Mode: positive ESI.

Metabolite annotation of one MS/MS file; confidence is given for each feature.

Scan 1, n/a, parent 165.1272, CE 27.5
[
55.055 ... 4 [C4H7+ (loss of C7H10O)]
67.055 ... 8 [C5H7+ (loss of C6H10O)]
79.055 ... 4 [C6H7+ (loss of C5H10O)]
81.070 ... 9 [C6H9+ (loss of C5H8O)]
91.055 ... 6 [C7H7+ (loss of C4H10O)]
93.070 ... 3
95.050 ... 100 [C6H7O+ (loss of C5H10)]
95.086 ... 5 [C7H11+ (loss of C4H6O)]
105.070 ... 5 [C8H9+ (loss of C3H8O)]
107.086 ... 9 [C8H11+ (loss of C3H6O)]
109.065 ... 19 [C7H9O+ (loss of C4H8)]
109.101 ... 6 [C8H13+ (loss of C3H4O)]
119.049 ... 5
119.086 ... 7 [C9H11+ (loss of C2H6O)]
122.073 ... 3
137.096 ... 11 [C9H13O+ (loss of C2H4)]
147.044 ... 7
147.117 ... 8 [C11H15+ (loss of H2O)]
165.127 ... 47 [C11H17O+ (precursor)]
]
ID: The ion is C11H17O+. Estimated probability 1.00.

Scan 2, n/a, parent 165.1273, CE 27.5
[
67.055 ... 43 [C5H7+ (loss of C6H10O)]
69.071 ... 9 [C5H9+ (loss of C6H8O)]
79.055 ... 38 [C6H7+ (loss of C5H10O)]
81.070 ... 79 [C6H9+ (loss of C5H8O)]
83.050 ... 9 [C5H7O+ (loss of C6H10)]
91.055 ... 44 [C7H7+ (loss of C4H10O)]
93.070 ... 38 [C7H9+ (loss of C4H8O)]
95.050 ... 14 [C6H7O+ (loss of C5H10)]
95.086 ... 25 [C7H11+ (loss of C4H6O)]
97.065 ... 10 [C6H9O+ (loss of C5H8)]
105.070 ... 74 [C8H9+ (loss of C3H8O)]
107.086 ... 23 [C8H11+ (loss of C3H6O)]
109.065 ... 16 [C7H9O+ (loss of C4H8)]
109.101 ... 11 [C8H13+ (loss of C3H4O)]
119.086 ... 60 [C9H11+ (loss of C2H6O)]
121.101 ... 58 [C9H13+ (loss of C2H4O)]
123.080 ... 11 [C8H11O+ (loss of C3H6)]
123.117 ... 10 [C9H15+ (loss of C2H2O)]
137.096 ... 12 [C9H13O+ (loss of C2H4)]
147.044 ... 11
147.117 ... 100 [C11H15+ (loss of H2O)]
165.127 ... 88 [C11H17O+ (precursor)]
]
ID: Ion C11H17O+, likely [M+H]+ of C11H16O; structure open. Likely class: Organooxygen compounds. Estimated probability 0.82.
Structure candidates for C11H16O [M+H]+, most likely first: 0.10 bicyclo[5.3.1]undec-7-en-2-one, O=C1CCCCC2=CCCC1C2; 0.90 something else

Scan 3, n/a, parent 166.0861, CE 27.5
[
103.055 ... 10 [C8H7+ (loss of CH5NO2)]
120.081 ... 100 [C8H10N+ (loss of CH2O2)]
]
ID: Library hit: Phenylalanine; C9H11NO2; [M+H]+; OC(=O)C(N)Cc1ccccc1. (Carboxylic acids and derivatives)

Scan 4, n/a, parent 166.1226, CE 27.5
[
55.055 ... 6 [C4H7+ (loss of C6H9NO)]
67.055 ... 4 [C5H7+ (loss of C5H9NO)]
69.034 ... 34 [C4H5O+ (loss of C6H11N)]
70.066 ... 20 [C4H8N+ (loss of C6H8O)]
79.055 ... 15 [C6H7+ (loss of C4H9NO)]
81.070 ... 47 [C6H9+ (loss of C4H7NO)]
86.061 ... 38 [C4H8NO+ (loss of C6H8)]
96.081 ... 25 [C6H10N+ (loss of C4H6O)]
98.060 ... 100 [C5H8NO+ (loss of C5H8)]
112.076 ... 21 [C6H10NO+ (loss of C4H6)]
120.081 ... 3
124.076 ... 71 [C7H10NO+ (loss of C3H6)]
166.122 ... 18 [C10H16NO+ (precursor)]
]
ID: The ion is C10H16NO+. Estimated probability 1.00.

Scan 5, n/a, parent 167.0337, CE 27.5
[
55.055 ... 6
65.039 ... 100 [C5H5+ (loss of C3H2O4)]
67.055 ... 22 [C5H7+ (loss of C3O4)]
69.034 ... 8 [C4H5O+ (loss of C4H2O3)]
78.047 ... 7
79.055 ... 5 [C6H7+ (loss of C2O4)]
83.050 ... 21 [C5H7O+ (loss of C3O3)]
93.034 ... 56 [C6H5O+ (loss of C2H2O3)]
95.050 ... 4
97.029 ... 6 [C5H5O2+ (loss of C3H2O2)]
107.050 ... 3
111.044 ... 12 [C6H7O2+ (loss of C2O2)]
121.029 ... 34 [C7H5O2+ (loss of CH2O2)]
122.037 ... 5
123.044 ... 13 [C7H7O2+ (loss of CO2)]
124.052 ... 5
125.023 ... 21 [C6H5O3+ (loss of C2H2O)]
139.039 ... 7 [C7H7O3+ (loss of CO)]
149.023 ... 34 [C8H5O3+ (loss of H2O)]
167.034 ... 16 [C8H7O4+ (precursor)]
]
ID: The ion is C8H7O4+. Estimated probability 0.99.

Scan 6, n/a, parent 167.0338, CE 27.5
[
55.055 ... 9
65.039 ... 100 [C5H5+ (loss of C3H2O4)]
67.055 ... 25 [C5H7+ (loss of C3O4)]
69.034 ... 9 [C4H5O+ (loss of C4H2O3)]
78.047 ... 7
79.055 ... 7 [C6H7+ (loss of C2O4)]
83.050 ... 25 [C5H7O+ (loss of C3O3)]
93.034 ... 64 [C6H5O+ (loss of C2H2O3)]
93.070 ... 6
95.050 ... 4 [C6H7O+ (loss of C2O3)]
97.029 ... 7 [C5H5O2+ (loss of C3H2O2)]
107.086 ... 5
111.044 ... 13 [C6H7O2+ (loss of C2O2)]
121.029 ... 36 [C7H5O2+ (loss of CH2O2)]
121.101 ... 6
122.037 ... 5
123.044 ... 14 [C7H7O2+ (loss of CO2)]
124.052 ... 5
125.023 ... 19 [C6H5O3+ (loss of C2H2O)]
139.039 ... 8 [C7H7O3+ (loss of CO)]
149.023 ... 39 [C8H5O3+ (loss of H2O)]
167.034 ... 19 [C8H7O4+ (precursor)]
]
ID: The ion is C8H7O4+. Estimated probability 0.99.

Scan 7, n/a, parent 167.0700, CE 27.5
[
65.039 ... 23 [C5H5+ (loss of C4H6O3)]
66.047 ... 5
67.055 ... 5 [C5H7+ (loss of C4H4O3)]
69.034 ... 4 [C4H5O+ (loss of C5H6O2)]
78.047 ... 6 [C6H6+•]
79.055 ... 16 [C6H7+ (loss of C3H4O3)]
81.070 ... 5 [C6H9+ (loss of C3H2O3)]
83.050 ... 6 [C5H7O+ (loss of C4H4O2)]
91.055 ... 5 [C7H7+ (loss of C2H4O3)]
93.034 ... 13 [C6H5O+ (loss of C3H6O2)]
93.070 ... 5 [C7H9+ (loss of C2H2O3)]
94.042 ... 9 [C6H6O+•]
95.050 ... 5 [C6H7O+ (loss of C3H4O2)]
107.050 ... 5 [C7H7O+ (loss of C2H4O2)]
109.065 ... 48 [C7H9O+ (loss of C2H2O2)]
121.029 ... 7 [C7H5O2+ (loss of C2H6O)]
123.044 ... 12 [C7H7O2+ (loss of C2H4O)]
124.052 ... 5 [C7H8O2+•]
137.060 ... 23 [C8H9O2+ (loss of CH2O)]
149.023 ... 10
155.070 ... 17
167.070 ... 100 [C9H11O3+ (precursor)]
]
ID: The ion is C9H11O3+. Estimated probability 1.00.

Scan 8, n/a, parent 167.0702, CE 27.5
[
67.055 ... 2 [C5H7+ (loss of C4H4O3)]
73.029 ... 3 [C3H5O2+ (loss of C6H6O)]
78.047 ... 15 [C6H6+•]
79.055 ... 7 [C6H7+ (loss of C3H4O3)]
83.050 ... 2 [C5H7O+ (loss of C4H4O2)]
91.055 ... 3 [C7H7+ (loss of C2H4O3)]
93.070 ... 4 [C7H9+ (loss of C2H2O3)]
95.050 ... 4 [C6H7O+ (loss of C3H4O2)]
106.042 ... 6 [C7H6O+•]
107.050 ... 4 [C7H7O+ (loss of C2H4O2)]
107.086 ... 4
109.029 ... 2 [C6H5O2+ (loss of C3H6O)]
109.076 ... 2
121.029 ... 22 [C7H5O2+ (loss of C2H6O)]
121.065 ... 4 [C8H9O+ (loss of CH2O2)]
121.101 ... 2
123.044 ... 27 [C7H7O2+ (loss of C2H4O)]
124.052 ... 8 [C7H8O2+•]
149.060 ... 5 [C9H9O2+ (loss of H2O)]
151.039 ... 6 [C8H7O3+ (loss of CH4)]
152.047 ... 6 [C8H8O3+•]
167.070 ... 100 [C9H11O3+ (precursor)]
]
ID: The ion is C9H11O3+. Estimated probability 1.00.
Structure candidates for C9H12O4 [M+H-H2O]+, most likely first: 0.29 COc1cc(CO)cc(OC)c1O; 0.71 something else

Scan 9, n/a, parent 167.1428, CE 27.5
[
55.055 ... 96 [C4H7+ (loss of C7H12O)]
67.055 ... 25 [C5H7+ (loss of C6H12O)]
69.034 ... 26 [C4H5O+ (loss of C7H14)]
69.071 ... 16 [C5H9+ (loss of C6H10O)]
78.047 ... 34 [C6H6+•]
79.055 ... 33 [C6H7+ (loss of C5H12O)]
81.070 ... 23 [C6H9+ (loss of C5H10O)]
83.050 ... 100 [C5H7O+ (loss of C6H12)]
83.086 ... 38 [C6H11+ (loss of C5H8O)]
93.070 ... 30 [C7H9+ (loss of C4H10O)]
95.050 ... 14 [C6H7O+ (loss of C5H12)]
106.042 ... 14
107.086 ... 33 [C8H11+ (loss of C3H8O)]
109.102 ... 23 [C8H13+ (loss of C3H6O)]
111.081 ... 31 [C7H11O+ (loss of C4H8)]
121.101 ... 28 [C9H13+ (loss of C2H6O)]
123.044 ... 64
124.052 ... 22
125.096 ... 16 [C8H13O+ (loss of C3H6)]
151.039 ... 14
152.047 ... 16
167.143 ... 38 [C11H19O+ (precursor)]
]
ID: Ion C11H19O+, likely [M+H]+ of C11H18O; structure open. Estimated probability 0.97.

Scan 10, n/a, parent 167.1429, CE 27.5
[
55.055 ... 81 [C4H7+ (loss of C7H12O)]
65.039 ... 13 [C5H5+ (loss of C6H14O)]
67.055 ... 23 [C5H7+ (loss of C6H12O)]
69.034 ... 23 [C4H5O+ (loss of C7H14)]
69.071 ... 15 [C5H9+ (loss of C6H10O)]
78.047 ... 23 [C6H6+•]
79.055 ... 20 [C6H7+ (loss of C5H12O)]
81.070 ... 18 [C6H9+ (loss of C5H10O)]
83.050 ... 100 [C5H7O+ (loss of C6H12)]
83.086 ... 36 [C6H11+ (loss of C5H8O)]
93.070 ... 23 [C7H9+ (loss of C4H10O)]
95.086 ... 12 [C7H11+ (loss of C4H8O)]
97.102 ... 12 [C7H13+ (loss of C4H6O)]
107.086 ... 30 [C8H11+ (loss of C3H8O)]
109.101 ... 17 [C8H13+ (loss of C3H6O)]
111.081 ... 27 [C7H11O+ (loss of C4H8)]
121.101 ... 27 [C9H13+ (loss of C2H6O)]
123.044 ... 43
124.052 ... 11
125.096 ... 15 [C8H13O+ (loss of C3H6)]
152.047 ... 10
167.143 ... 36 [C11H19O+ (precursor)]
]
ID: Ion C11H19O+, likely [M+H]+ of C11H18O; structure open. Estimated probability 0.97.

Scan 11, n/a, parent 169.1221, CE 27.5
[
55.019 ... 6 [C3H3O+ (loss of C7H14O)]
55.055 ... 17 [C4H7+ (loss of C6H10O2)]
67.055 ... 27 [C5H7+ (loss of C5H10O2)]
69.071 ... 4 [C5H9+ (loss of C5H8O2)]
71.050 ... 8 [C4H7O+ (loss of C6H10O)]
79.055 ... 15 [C6H7+ (loss of C4H10O2)]
81.070 ... 44 [C6H9+ (loss of C4H8O2)]
83.086 ... 10 [C6H11+ (loss of C4H6O2)]
91.055 ... 13 [C7H7+ (loss of C3H10O2)]
93.070 ... 5 [C7H9+ (loss of C3H8O2)]
95.086 ... 7 [C7H11+ (loss of C3H6O2)]
105.070 ... 9 [C8H9+ (loss of C2H8O2)]
107.086 ... 8 [C8H11+ (loss of C2H6O2)]
109.029 ... 5
109.101 ... 5 [C8H13+ (loss of C2H4O2)]
111.008 ... 5
123.117 ... 6 [C9H15+ (loss of CH2O2)]
126.031 ... 6
141.054 ... 17
141.070 ... 7
154.077 ... 8
169.122 ... 100 [C10H17O2+ (precursor)]
]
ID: The ion is C10H17O2+. Estimated probability 1.00.

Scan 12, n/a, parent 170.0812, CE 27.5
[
55.019 ... 4
56.966 ... 39
68.998 ... 4
70.981 ... 4
96.081 ... 4 [C6H10N+ (loss of C2H2O3)]
98.976 ... 4
107.049 ... 3
110.060 ... 4
116.986 ... 4
118.010 ... 5
119.019 ... 4
122.031 ... 9
124.076 ... 10 [C7H10NO+ (loss of CH2O2)]
127.015 ... 16
128.986 ... 6
129.018 ... 5
134.060 ... 70 [C8H8NO+ (loss of 2 H2O)]
134.996 ... 4
146.996 ... 9
152.070 ... 100 [C8H10NO2+ (loss of H2O)]
157.013 ... 5
170.081 ... 16 [C8H12NO3+ (precursor)]
]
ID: Ion C8H12NO3+, likely [M+H]+ of C8H11NO3; structure open. Estimated probability 0.94.
Structure candidates for C8H11NO3 [M+H]+, most likely first: 0.10 pyridoxine, Cc1ncc(CO)c(CO)c1O; 0.05 O=C1CC(O)C2C(CO)=CCN12; 0.85 something else

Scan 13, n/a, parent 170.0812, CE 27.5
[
55.019 ... 4
56.966 ... 39
68.998 ... 4
70.981 ... 4
96.081 ... 4 [C6H10N+ (loss of C2H2O3)]
98.976 ... 4
107.049 ... 3
110.060 ... 4
116.986 ... 4
118.010 ... 5
119.019 ... 4
122.031 ... 9
124.076 ... 10 [C7H10NO+ (loss of CH2O2)]
127.015 ... 16
128.986 ... 6
129.018 ... 5
134.060 ... 70 [C8H8NO+ (loss of 2 H2O)]
134.996 ... 4
146.996 ... 9
152.070 ... 100 [C8H10NO2+ (loss of H2O)]
157.013 ... 5
170.081 ... 16 [C8H12NO3+ (precursor)]
]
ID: Ion C8H12NO3+, likely [M+H]+ of C8H11NO3; structure open. Estimated probability 0.94.
Structure candidates for C8H11NO3 [M+H]+, most likely first: 0.10 pyridoxine, Cc1ncc(CO)c(CO)c1O; 0.05 O=C1CC(O)C2C(CO)=CCN12; 0.85 something else

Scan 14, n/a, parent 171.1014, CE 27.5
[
55.055 ... 7 [C4H7+ (loss of C5H8O3)]
57.034 ... 3
65.039 ... 5 [C5H5+ (loss of C4H10O3)]
67.055 ... 71 [C5H7+ (loss of C4H8O3)]
72.045 ... 4
73.029 ... 12 [C3H5O2+ (loss of C6H10O)]
79.055 ... 43 [C6H7+ (loss of C3H8O3)]
81.070 ... 45 [C6H9+ (loss of C3H6O3)]
83.050 ... 10 [C5H7O+ (loss of C4H8O2)]
89.071 ... 3
91.055 ... 8 [C7H7+ (loss of C2H8O3)]
93.034 ... 3
93.070 ... 4 [C7H9+ (loss of C2H6O3)]
105.070 ... 4 [C8H9+ (loss of CH6O3)]
107.086 ... 100 [C8H11+ (loss of CH2O2 + H2O)]
109.065 ... 4
109.101 ... 21 [C8H13+ (loss of CH2O3)]
111.044 ... 35 [C6H7O2+ (loss of C3H8O)]
125.096 ... 12 [C8H13O+ (loss of CH2O2)]
135.080 ... 10 [C9H11O+ (loss of 2 H2O)]
153.091 ... 50 [C9H13O2+ (loss of H2O)]
171.102 ... 27 [C9H15O3+ (precursor)]
]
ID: Ion C9H15O3+, likely [M+H]+ of C9H14O3; structure open. Estimated probability 0.98.

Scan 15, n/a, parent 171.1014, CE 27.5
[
55.019 ... 3
55.055 ... 5 [C4H7+ (loss of C5H8O3)]
57.034 ... 5 [C3H5O+ (loss of C6H10O2)]
65.039 ... 6 [C5H5+ (loss of C4H10O3)]
67.055 ... 76 [C5H7+ (loss of C4H8O3)]
72.045 ... 3
73.029 ... 10 [C3H5O2+ (loss of C6H10O)]
79.055 ... 47 [C6H7+ (loss of C3H8O3)]
81.070 ... 45 [C6H9+ (loss of C3H6O3)]
83.050 ... 11 [C5H7O+ (loss of C4H8O2)]
91.055 ... 7 [C7H7+ (loss of C2H8O3)]
93.034 ... 5 [C6H5O+ (loss of C3H10O2)]
93.070 ... 4 [C7H9+ (loss of C2H6O3)]
105.070 ... 5 [C8H9+ (loss of CH6O3)]
107.086 ... 100 [C8H11+ (loss of CH2O2 + H2O)]
108.089 ... 4
109.101 ... 21 [C8H13+ (loss of CH2O3)]
111.044 ... 41 [C6H7O2+ (loss of C3H8O)]
125.096 ... 13 [C8H13O+ (loss of CH2O2)]
135.080 ... 11 [C9H11O+ (loss of 2 H2O)]
153.091 ... 59 [C9H13O2+ (loss of H2O)]
171.102 ... 32 [C9H15O3+ (precursor)]
]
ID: Ion C9H15O3+, likely [M+H]+ of C9H14O3; structure open. Estimated probability 0.98.

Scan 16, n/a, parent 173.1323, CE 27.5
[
55.055 ... 17 [C4H7+ (loss of C9H10)]
67.055 ... 6 [C5H7+ (loss of C8H10)]
79.055 ... 8 [C6H7+ (loss of C7H10)]
83.050 ... 15
91.055 ... 25 [C7H7+ (loss of C6H10)]
97.029 ... 6
101.060 ... 10
105.070 ... 22 [C8H9+ (loss of C5H8)]
111.044 ... 13
116.062 ... 6
117.070 ... 14 [C9H9+ (loss of C4H8)]
119.086 ... 20 [C9H11+ (loss of C4H6)]
129.055 ... 6
129.070 ... 22 [C10H9+ (loss of C3H8)]
130.078 ... 7
131.085 ... 82 [C10H11+ (loss of C3H6)]
143.085 ... 44 [C11H11+ (loss of C2H6)]
144.093 ... 12 [C11H12+•]
145.101 ... 37 [C11H13+ (loss of C2H4)]
155.070 ... 9
158.109 ... 40 [C12H14+•]
173.132 ... 100 [C13H17+ (precursor)]
]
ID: The ion is C13H17+. Estimated probability 1.00.

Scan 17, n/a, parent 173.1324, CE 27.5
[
55.055 ... 7 [C4H7+ (loss of C9H10)]
60.045 ... 3
83.050 ... 8
91.055 ... 12 [C7H7+ (loss of C6H10)]
97.029 ... 7
101.060 ... 5
105.070 ... 11 [C8H9+ (loss of C5H8)]
111.044 ... 8
115.054 ... 5 [C9H7+ (loss of C4H10)]
117.070 ... 8 [C9H9+ (loss of C4H8)]
119.086 ... 14 [C9H11+ (loss of C4H6)]
129.070 ... 13 [C10H9+ (loss of C3H8)]
130.078 ... 4
131.085 ... 57 [C10H11+ (loss of C3H6)]
133.101 ... 4 [C10H13+ (loss of C3H4)]
143.085 ... 29 [C11H11+ (loss of C2H6)]
144.093 ... 10 [C11H12+•]
145.064 ... 5
145.101 ... 32 [C11H13+ (loss of C2H4)]
155.070 ... 6
158.109 ... 42 [C12H14+•]
173.132 ... 100 [C13H17+ (precursor)]
]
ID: The ion is C13H17+. Estimated probability 1.00.

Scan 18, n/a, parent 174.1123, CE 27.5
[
56.966 ... 10
57.034 ... 6 [C3H5O+ (loss of C5H11NO2)]
59.050 ... 5 [C3H7O+ (loss of C5H9NO2)]
60.045 ... 22 [C2H6NO+ (loss of C6H10O2)]
69.034 ... 9 [C4H5O+ (loss of C4H11NO2)]
70.066 ... 5 [C4H8N+ (loss of C4H8O3)]
72.938 ... 6
84.045 ... 14 [C4H6NO+ (loss of C4H10O2)]
85.029 ... 9 [C4H5O2+ (loss of C4H11NO)]
96.045 ... 7 [C5H6NO+ (loss of C3H10O2)]
97.029 ... 48 [C5H5O2+ (loss of C3H11NO)]
98.097 ... 100 [C6H12N+ (loss of C2H4O3)]
98.984 ... 17
102.055 ... 4 [C4H8NO2+ (loss of C4H8O)]
114.055 ... 23 [C5H8NO2+ (loss of C3H8O)]
115.039 ... 5 [C5H7O3+ (loss of C3H9N)]
131.997 ... 5
132.958 ... 8
150.007 ... 8
150.969 ... 21
156.102 ... 5 [C8H14NO2+ (loss of H2O)]
174.112 ... 62 [C8H16NO3+ (precursor)]
]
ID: Ion C8H16NO3+, likely [M+H]+ of C8H15NO3; structure open. Estimated probability 0.93.

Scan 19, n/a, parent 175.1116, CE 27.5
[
55.019 ... 8 [C3H3O+ (loss of C9H12)]
55.055 ... 6 [C4H7+ (loss of C8H8O)]
67.055 ... 12 [C5H7+ (loss of C7H8O)]
69.071 ... 16 [C5H9+ (loss of C7H6O)]
79.055 ... 16 [C6H7+ (loss of C6H8O)]
81.070 ... 13 [C6H9+ (loss of C6H6O)]
91.055 ... 100 [C7H7+ (loss of C5H8O)]
93.070 ... 10 [C7H9+ (loss of C5H6O)]
95.050 ... 6 [C6H7O+ (loss of C6H8)]
95.086 ... 6 [C7H11+ (loss of C5H4O)]
98.984 ... 21
105.070 ... 57 [C8H9+ (loss of C4H6O)]
117.070 ... 7 [C9H9+ (loss of C3H6O)]
119.086 ... 78 [C9H11+ (loss of C3H4O)]
129.070 ... 36 [C10H9+ (loss of C2H6O)]
131.085 ... 47 [C10H11+ (loss of C2H4O)]
133.101 ... 59 [C10H13+ (loss of C2H2O)]
142.077 ... 11 [C11H10+•]
145.101 ... 6 [C11H13+ (loss of CH2O)]
147.117 ... 20 [C11H15+ (loss of CO)]
157.101 ... 36 [C12H13+ (loss of H2O)]
175.112 ... 89 [C12H15O+ (precursor)]
]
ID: The ion is C12H15O+. Estimated probability 1.00.

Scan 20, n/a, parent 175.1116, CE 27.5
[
55.019 ... 8 [C3H3O+ (loss of C9H12)]
55.055 ... 8 [C4H7+ (loss of C8H8O)]
67.055 ... 13 [C5H7+ (loss of C7H8O)]
69.071 ... 17 [C5H9+ (loss of C7H6O)]
79.055 ... 15 [C6H7+ (loss of C6H8O)]
81.070 ... 16 [C6H9+ (loss of C6H6O)]
91.055 ... 100 [C7H7+ (loss of C5H8O)]
93.070 ... 12 [C7H9+ (loss of C5H6O)]
98.985 ... 37
105.070 ... 56 [C8H9+ (loss of C4H6O)]
107.049 ... 7 [C7H7O+ (loss of C5H8)]
115.054 ... 8 [C9H7+ (loss of C3H8O)]
119.086 ... 83 [C9H11+ (loss of C3H4O)]
129.070 ... 37 [C10H9+ (loss of C2H6O)]
131.086 ... 48 [C10H11+ (loss of C2H4O)]
133.065 ... 7 [C9H9O+ (loss of C3H6)]
133.101 ... 64 [C10H13+ (loss of C2H2O)]
142.078 ... 9
145.101 ... 6 [C11H13+ (loss of CH2O)]
147.117 ... 19 [C11H15+ (loss of CO)]
157.101 ... 36 [C12H13+ (loss of H2O)]
175.112 ... 86 [C12H15O+ (precursor)]
]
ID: The ion is C12H15O+. Estimated probability 1.00.

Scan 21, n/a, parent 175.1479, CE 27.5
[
55.055 ... 8 [C4H7+ (loss of C9H12)]
67.055 ... 4
69.071 ... 24 [C5H9+ (loss of C8H10)]
79.055 ... 5 [C6H7+ (loss of C7H12)]
81.070 ... 8 [C6H9+ (loss of C7H10)]
83.086 ... 6 [C6H11+ (loss of C7H8)]
91.055 ... 18 [C7H7+ (loss of C6H12)]
93.070 ... 6 [C7H9+ (loss of C6H10)]
95.086 ... 7 [C7H11+ (loss of C6H8)]
98.984 ... 7
105.070 ... 34 [C8H9+ (loss of C5H10)]
107.086 ... 7 [C8H11+ (loss of C5H8)]
117.070 ... 4 [C9H9+ (loss of C4H10)]
119.086 ... 98 [C9H11+ (loss of C4H8)]
121.101 ... 4
131.085 ... 6 [C10H11+ (loss of C3H8)]
133.101 ... 84 [C10H13+ (loss of C3H6)]
145.101 ... 9 [C11H13+ (loss of C2H6)]
147.117 ... 14 [C11H15+ (loss of C2H4)]
160.125 ... 6
173.132 ... 3
175.148 ... 100 [C13H19+ (precursor)]
]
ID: The ion is C13H19+. Estimated probability 1.00.
Structure candidates for C13H20O [M+H-H2O]+, most likely first: 0.12 2,5,5-trimethyl-1,3,6,7-tetrahydronaphthalen-2-ol, CC1(O)CC=C2C(=CCCC2(C)C)C1; 0.03 CC1=CC2=CC(O)CC(C)(C)C2CC1 (in silico); 0.85 something else

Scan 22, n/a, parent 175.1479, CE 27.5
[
55.055 ... 9 [C4H7+ (loss of C9H12)]
69.071 ... 27 [C5H9+ (loss of C8H10)]
79.055 ... 3
81.071 ... 7 [C6H9+ (loss of C7H10)]
83.086 ... 5 [C6H11+ (loss of C7H8)]
91.055 ... 15 [C7H7+ (loss of C6H12)]
93.070 ... 5 [C7H9+ (loss of C6H10)]
95.086 ... 7 [C7H11+ (loss of C6H8)]
98.984 ... 7
105.070 ... 30 [C8H9+ (loss of C5H10)]
107.086 ... 6 [C8H11+ (loss of C5H8)]
117.070 ... 5 [C9H9+ (loss of C4H10)]
119.086 ... 99 [C9H11+ (loss of C4H8)]
120.088 ... 3
131.085 ... 6 [C10H11+ (loss of C3H8)]
133.101 ... 83 [C10H13+ (loss of C3H6)]
145.101 ... 8 [C11H13+ (loss of C2H6)]
147.117 ... 14 [C11H15+ (loss of C2H4)]
160.124 ... 4
175.148 ... 100 [C13H19+ (precursor)]
]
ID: The ion is C13H19+. Estimated probability 1.00.
Structure candidates for C13H20O [M+H-H2O]+, most likely first: 0.12 2,5,5-trimethyl-1,3,6,7-tetrahydronaphthalen-2-ol, CC1(O)CC=C2C(=CCCC2(C)C)C1; 0.03 CC1=CC2=CC(O)CC(C)(C)C2CC1 (in silico); 0.85 something else

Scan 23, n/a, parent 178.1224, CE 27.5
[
118.065 ... 10 [C8H8N+ (loss of C3H8O)]
119.073 ... 9 [C8H9N+•]
134.096 ... 61 [C9H12N+ (loss of C2H4O)]
162.091 ... 2
178.122 ... 100 [C11H16NO+ (precursor)]
]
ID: Ion C11H16NO+, likely [M+H]+ of C11H15NO; structure open. Estimated probability 0.93.

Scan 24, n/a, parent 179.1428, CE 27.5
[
55.019 ... 10 [C3H3O+ (loss of C9H16)]
55.055 ... 31 [C4H7+ (loss of C8H12O)]
67.055 ... 100 [C5H7+ (loss of C7H12O)]
69.071 ... 17 [C5H9+ (loss of C7H10O)]
79.055 ... 67 [C6H7+ (loss of C6H12O)]
81.034 ... 21 [C5H5O+ (loss of C7H14)]
81.070 ... 95 [C6H9+ (loss of C6H10O)]
83.050 ... 35 [C5H7O+ (loss of C7H12)]
83.086 ... 15 [C6H11+ (loss of C6H8O)]
91.055 ... 55 [C7H7+ (loss of C5H12O)]
93.070 ... 44 [C7H9+ (loss of C5H10O)]
95.050 ... 15 [C6H7O+ (loss of C6H12)]
95.086 ... 73 [C7H11+ (loss of C5H8O)]
97.065 ... 31 [C6H9O+ (loss of C6H10)]
105.070 ... 32 [C8H9+ (loss of C4H10O)]
107.086 ... 10 [C8H11+ (loss of C4H8O)]
109.101 ... 14 [C8H13+ (loss of C4H6O)]
111.081 ... 9 [C7H11O+ (loss of C5H8)]
119.086 ... 33 [C9H11+ (loss of C3H8O)]
133.101 ... 22 [C10H13+ (loss of C2H6O)]
161.132 ... 14 [C12H17+ (loss of H2O)]
179.143 ... 46 [C12H19O+ (precursor)]
]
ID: The ion is C12H19O+. Estimated probability 1.00.

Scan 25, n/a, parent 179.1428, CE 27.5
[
55.055 ... 9 [C4H7+ (loss of C8H12O)]
57.034 ... 9 [C3H5O+ (loss of C9H14)]
67.055 ... 41 [C5H7+ (loss of C7H12O)]
69.071 ... 10 [C5H9+ (loss of C7H10O)]
79.055 ... 27 [C6H7+ (loss of C6H12O)]
81.070 ... 100 [C6H9+ (loss of C6H10O)]
83.050 ... 7 [C5H7O+ (loss of C7H12)]
85.065 ... 8 [C5H9O+ (loss of C7H10)]
91.055 ... 31 [C7H7+ (loss of C5H12O)]
93.070 ... 38 [C7H9+ (loss of C5H10O)]
95.086 ... 73 [C7H11+ (loss of C5H8O)]
97.065 ... 15 [C6H9O+ (loss of C6H10)]
99.081 ... 10 [C6H11O+ (loss of C6H8)]
105.070 ... 35 [C8H9+ (loss of C4H10O)]
107.086 ... 18 [C8H11+ (loss of C4H8O)]
119.086 ... 52 [C9H11+ (loss of C3H8O)]
121.101 ... 16 [C9H13+ (loss of C3H6O)]
123.081 ... 10 [C8H11O+ (loss of C4H8)]
133.101 ... 34 [C10H13+ (loss of C2H6O)]
135.117 ... 32 [C10H15+ (loss of C2H4O)]
161.132 ... 93 [C12H17+ (loss of H2O)]
179.143 ... 93 [C12H19O+ (precursor)]
]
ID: The ion is C12H19O+. Estimated probability 1.00.
Structure candidates for C12H18O [M+H]+, most likely first: 0.11 2-(cyclohexen-1-yl)cyclohexan-1-one, O=C1CCCCC1C1=CCCCC1; 0.89 something else
